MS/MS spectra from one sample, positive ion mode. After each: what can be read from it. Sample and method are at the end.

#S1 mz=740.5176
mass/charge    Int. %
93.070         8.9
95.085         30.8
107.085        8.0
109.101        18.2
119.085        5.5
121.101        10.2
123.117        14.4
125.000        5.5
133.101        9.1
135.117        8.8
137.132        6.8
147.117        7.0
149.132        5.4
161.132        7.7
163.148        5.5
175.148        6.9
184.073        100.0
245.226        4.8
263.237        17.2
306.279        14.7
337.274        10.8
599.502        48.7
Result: Composition C41H75NO8P+; not identified further. Likely class: Glycerophospholipids. Estimated probability 1.00. Retention time: 51.3 min.
Peaks:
- 93.070 = C7H9+
- 95.085 = C7H11+
- 107.085 = C8H11+
- 109.101 = C8H13+
- 119.085 = C9H11+
- 121.101 = C9H13+
- 123.117 = C9H15+
- 125.000 = C2H6O4P+
- 133.101 = C10H13+
- 135.117 = C10H15+
- 137.132 = C10H17+
- 147.117 = C11H15+
- 149.132 = C11H17+
- 161.132 = C12H17+
- 163.148 = C12H19+
- 175.148 = C13H19+
- 184.073 = C5H15NO4P+
- 245.226 = C18H29+
- 263.237 = C18H31O+
- 306.279 = C20H36NO+
- 337.274 = C21H37O3+
- 599.502 = C39H67O4+

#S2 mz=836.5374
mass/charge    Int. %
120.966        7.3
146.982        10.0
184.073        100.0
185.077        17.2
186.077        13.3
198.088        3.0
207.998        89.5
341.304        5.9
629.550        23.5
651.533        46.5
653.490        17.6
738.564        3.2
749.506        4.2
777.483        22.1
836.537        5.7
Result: No confident match or formula. Retention time: 52.0 min.

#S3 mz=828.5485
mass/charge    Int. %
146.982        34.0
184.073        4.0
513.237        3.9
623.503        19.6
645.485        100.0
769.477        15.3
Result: C46H80NNaO8P+; most likely C46H80NO8P as [M+Na]+. No structure assigned. Likely class: Glycerophospholipids. Estimated probability 0.98. Retention time: 52.2 min.
Peaks:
- 146.982 = C2H5NaO4P+
- 769.477 = C43H71NaO8P+ loss of C3H9N

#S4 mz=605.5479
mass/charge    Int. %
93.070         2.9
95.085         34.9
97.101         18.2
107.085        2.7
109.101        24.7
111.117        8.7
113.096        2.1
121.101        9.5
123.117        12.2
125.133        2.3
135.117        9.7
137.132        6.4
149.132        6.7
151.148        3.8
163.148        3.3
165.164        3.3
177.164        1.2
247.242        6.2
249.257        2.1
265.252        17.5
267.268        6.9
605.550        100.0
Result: Composition C39H73O4+; not identified further. Likely class: Glycerolipids. Estimated probability 1.00. Retention time: 52.6 min.
Peaks:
- 93.070 = C7H9+
- 95.085 = C7H11+
- 97.101 = C7H13+
- 107.085 = C8H11+
- 109.101 = C8H13+
- 111.117 = C8H15+
- 113.096 = C7H13O+
- 121.101 = C9H13+
- 123.117 = C9H15+
- 125.133 = C9H17+
- 135.117 = C10H15+
- 137.132 = C10H17+
- 149.132 = C11H17+
- 151.148 = C11H19+
- 163.148 = C12H19+
- 165.164 = C12H21+
- 247.242 = C18H31+
- 249.257 = C18H33+
- 265.252 = C18H33O+
- 267.268 = C18H35O+
- 605.550 = precursor

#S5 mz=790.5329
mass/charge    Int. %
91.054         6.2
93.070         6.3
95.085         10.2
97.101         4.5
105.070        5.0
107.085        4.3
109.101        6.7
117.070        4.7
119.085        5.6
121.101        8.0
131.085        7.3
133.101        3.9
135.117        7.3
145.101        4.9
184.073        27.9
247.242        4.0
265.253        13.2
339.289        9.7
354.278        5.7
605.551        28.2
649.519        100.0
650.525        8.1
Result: The ion is best explained as C45H77NO8P+. Retention time: 53.4 min.
Peaks:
- 91.054 = C7H7+
- 93.070 = C7H9+
- 95.085 = C7H11+
- 97.101 = C7H13+
- 105.070 = C8H9+
- 107.085 = C8H11+
- 109.101 = C8H13+
- 117.070 = C9H9+
- 119.085 = C9H11+
- 121.101 = C9H13+
- 131.085 = C10H11+
- 135.117 = C10H15+
- 145.101 = C11H13+
- 184.073 = C5H15NO4P+
- 265.253 = C18H33O+
- 339.289 = C21H39O3+
- 605.551 = C39H73O4+
- 649.519 = C43H69O4+

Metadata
Source: Papio anubis
MS platform: LTQ Orbitrap Velos (Thermo Scientific)
Study design: Study of how moderate maternal nutrient restriction causing intrauterine growth restriction affects fetal baboon cardiac tissue. Lipidomics of fetal heart tissue was done, with fetuses from control-fed or 70% diet-restricted mothers.
Preparation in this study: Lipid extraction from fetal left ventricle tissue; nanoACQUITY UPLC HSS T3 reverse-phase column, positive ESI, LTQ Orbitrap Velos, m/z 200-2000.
Material: fetal cardiac tissue
Study: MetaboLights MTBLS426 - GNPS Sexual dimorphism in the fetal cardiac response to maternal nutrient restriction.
